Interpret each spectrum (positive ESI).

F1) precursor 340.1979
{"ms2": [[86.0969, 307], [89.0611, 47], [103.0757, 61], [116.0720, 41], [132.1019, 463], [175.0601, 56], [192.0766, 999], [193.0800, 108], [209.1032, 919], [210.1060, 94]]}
Unassigned. Observed at 27 s.

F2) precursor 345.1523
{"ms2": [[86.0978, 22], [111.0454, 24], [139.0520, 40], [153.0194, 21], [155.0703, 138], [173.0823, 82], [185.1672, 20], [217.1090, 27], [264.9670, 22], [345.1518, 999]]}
Unassigned. Observed at 34 s.

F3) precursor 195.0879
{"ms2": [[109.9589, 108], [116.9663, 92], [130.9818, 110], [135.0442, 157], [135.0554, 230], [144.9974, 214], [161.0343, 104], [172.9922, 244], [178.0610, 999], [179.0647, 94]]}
Composition C8H11N4O2+; not identified further. Observed at 31 s.
Assigned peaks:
- 135.0554 = C7H7N2O+ (loss of CH4N2O)
- 178.0610 = C8H8N3O2+ (loss of NH3)
Chance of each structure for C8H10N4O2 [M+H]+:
- [3-(carbamoylamino)phenyl]urea, NC(=O)Nc1cccc(NC(N)=O)c1 0.38
- 3-(2-carbamoylhydrazinyl)benzamide, NC(=O)NNc1cccc(C(N)=O)c1 0.04
- none of these 0.58

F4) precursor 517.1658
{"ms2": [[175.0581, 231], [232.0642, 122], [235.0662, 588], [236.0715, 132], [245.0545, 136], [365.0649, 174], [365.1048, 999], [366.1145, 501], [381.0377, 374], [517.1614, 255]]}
No confident match or formula. Observed at 18 s.

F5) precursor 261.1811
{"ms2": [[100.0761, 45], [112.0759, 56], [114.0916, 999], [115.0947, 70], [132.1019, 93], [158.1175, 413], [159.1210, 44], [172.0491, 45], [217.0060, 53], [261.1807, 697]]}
C12H25N2O4+; most likely C12H24N2O4 as [M+H]+. No structure assigned. Observed at 17 s.
Assigned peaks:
- 100.0761 = C5H10NO+ (loss of C7H15NO3)
- 112.0759 = C6H10NO+ (loss of C6H15NO3)
- 114.0916 = C6H12NO+ (loss of C6H13NO3)
- 132.1019 = C6H14NO2+ (loss of C6H11NO2)
- 158.1175 = C8H16NO2+ (loss of C4H9NO2)
- 261.1807 = C12H25N2O4+ precursor
Chance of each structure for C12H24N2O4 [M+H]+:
- [O-][N+]1(CCOCCN2CCOCC2)CCOCC1 (in silico) 0.12
- none of these 0.88

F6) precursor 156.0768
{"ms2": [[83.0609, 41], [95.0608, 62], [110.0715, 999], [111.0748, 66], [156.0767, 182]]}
Composition C6H10N3O2+; not identified further. Observed at 17 s.
Assigned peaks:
- 83.0609 = C4H7N2+ (loss of C2H3NO2)
- 95.0608 = C5H7N2+ (loss of CH3NO2)
- 110.0715 = C5H8N3+ (loss of CH2O2)
- 156.0767 = C6H10N3O2+ precursor

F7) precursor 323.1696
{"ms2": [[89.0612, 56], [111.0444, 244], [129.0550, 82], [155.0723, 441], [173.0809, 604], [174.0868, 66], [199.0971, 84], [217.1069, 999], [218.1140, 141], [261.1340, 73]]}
Composition C14H27O8+; not identified further. Observed at 15 s.
Assigned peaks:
- 111.0444 = C6H7O2+
- 129.0550 = C6H9O3+ (loss of C8H18O5)
- 217.1069 = C10H17O5+ (loss of C4H10O3)
- 261.1340 = C12H21O6+ (loss of C2H6O2)

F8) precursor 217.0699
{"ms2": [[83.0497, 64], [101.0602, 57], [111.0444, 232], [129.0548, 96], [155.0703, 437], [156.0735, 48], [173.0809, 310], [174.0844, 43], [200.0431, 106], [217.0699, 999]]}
Composition C8H10N4NaO2+; not identified further. Another ion of the same compound would help confirm this. Observed at 34 s.
Assigned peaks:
- 83.0497 = C5H7O+ (loss of C3H3N4NaO)
- 101.0602 = C5H9O2+ (loss of C3HN4Na)
- 111.0444 = C6H7O2+ (loss of C2H3N4Na)
- 129.0548 = C7H8NNa+•
- 200.0431 = C8H7N3NaO2+ (loss of NH3)
- 217.0699 = C8H10N4NaO2+ precursor

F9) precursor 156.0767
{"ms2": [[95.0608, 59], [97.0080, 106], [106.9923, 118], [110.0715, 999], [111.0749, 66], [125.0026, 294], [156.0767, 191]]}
C6H9N3O2, seen as [M+H]+; assigned to histidine, NC(Cc1c[nH]cn1)C(=O)O. Class: Carboxylic acids and derivatives. Observed at 29 s.
Assigned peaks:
- 95.0608 = C5H7N2+ (loss of CH3NO2)
- 110.0715 = C5H8N3+ histidine immonium
- 156.0767 = C6H10N3O2+ precursor
Chance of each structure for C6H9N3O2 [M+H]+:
- histidine, NC(Cc1c[nH]cn1)C(=O)O 0.94
- none of these 0.06

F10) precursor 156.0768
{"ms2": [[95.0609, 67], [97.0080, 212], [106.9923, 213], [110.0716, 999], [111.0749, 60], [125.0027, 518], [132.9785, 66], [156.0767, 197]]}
C6H9N3O2, seen as [M+H]+; assigned to histidine, NC(Cc1c[nH]cn1)C(=O)O. Observed at 35 s.
Assigned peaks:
- 95.0609 = C5H7N2+ (loss of CH3NO2)
- 110.0716 = C5H8N3+ histidine immonium
- 156.0767 = C6H10N3O2+ precursor
Chance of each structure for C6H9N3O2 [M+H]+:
- histidine, NC(Cc1c[nH]cn1)C(=O)O 0.92
- none of these 0.08

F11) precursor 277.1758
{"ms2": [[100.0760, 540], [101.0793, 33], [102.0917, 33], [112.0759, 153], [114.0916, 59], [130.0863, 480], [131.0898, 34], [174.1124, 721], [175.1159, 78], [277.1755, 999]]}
C12H25N2O5+; most likely C12H24N2O5 as [M+H]+. No structure assigned. Observed at 19 s.
Assigned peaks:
- 100.0760 = C5H10NO+ (loss of C7H15NO4)
- 102.0917 = C5H12NO+ (loss of C7H13NO4)
- 112.0759 = C6H10NO+ (loss of C6H15NO4)
- 114.0916 = C6H12NO+ (loss of C6H13NO4)
- 130.0863 = C6H12NO2+ (loss of C6H13NO3)
- 174.1124 = C8H16NO3+ (loss of C4H9NO2)
- 277.1755 = C12H25N2O5+ precursor
Chance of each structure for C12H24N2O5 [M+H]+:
- [O-][N+]1(CCOCC[N+]2([O-])CCOCC2)CCOCC1 (in silico) 0.15
- 4-[2-(2-morpholin-4-yloxyethoxy)ethoxy]morpholine, C(CON1CCOCC1)OCCON1CCOCC1 0.04
- none of these 0.81

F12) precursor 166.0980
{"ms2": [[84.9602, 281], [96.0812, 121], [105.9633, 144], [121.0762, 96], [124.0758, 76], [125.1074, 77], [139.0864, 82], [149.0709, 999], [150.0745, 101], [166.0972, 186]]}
C8H12N3O+; most likely C8H11N3O as [M+H]+. No structure assigned. Observed at 20 s.
Assigned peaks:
- 96.0812 = C6H10N+ (loss of C2H2N2O)
- 121.0762 = C7H9N2+ (loss of CH3NO)
- 124.0758 = C7H10NO+ (loss of CH2N2)
- 139.0864 = C7H11N2O+ (loss of HCN)
- 149.0709 = C8H9N2O+ (loss of NH3)
- 166.0972 = C8H12N3O+ precursor
Chance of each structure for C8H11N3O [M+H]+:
- (3-amino-4-methylphenyl)urea, Cc1ccc(NC(N)=O)cc1N 0.17
- (5-amino-2-methylphenyl)urea, Cc1ccc(N)cc1NC(N)=O 0.03
- none of these 0.80

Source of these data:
Sample origin: Homo sapiens
Mass spectrometer: Q Exactive
Preparation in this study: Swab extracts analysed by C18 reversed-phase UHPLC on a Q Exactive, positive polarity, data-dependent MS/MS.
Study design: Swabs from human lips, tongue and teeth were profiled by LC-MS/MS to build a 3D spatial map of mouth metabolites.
Method: C18 RP-UHPLC, Q Exactive, positive mode
Material: mouth swab
Dataset: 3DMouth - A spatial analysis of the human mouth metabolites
Tags: Human, Swab, Mouth, Teeth
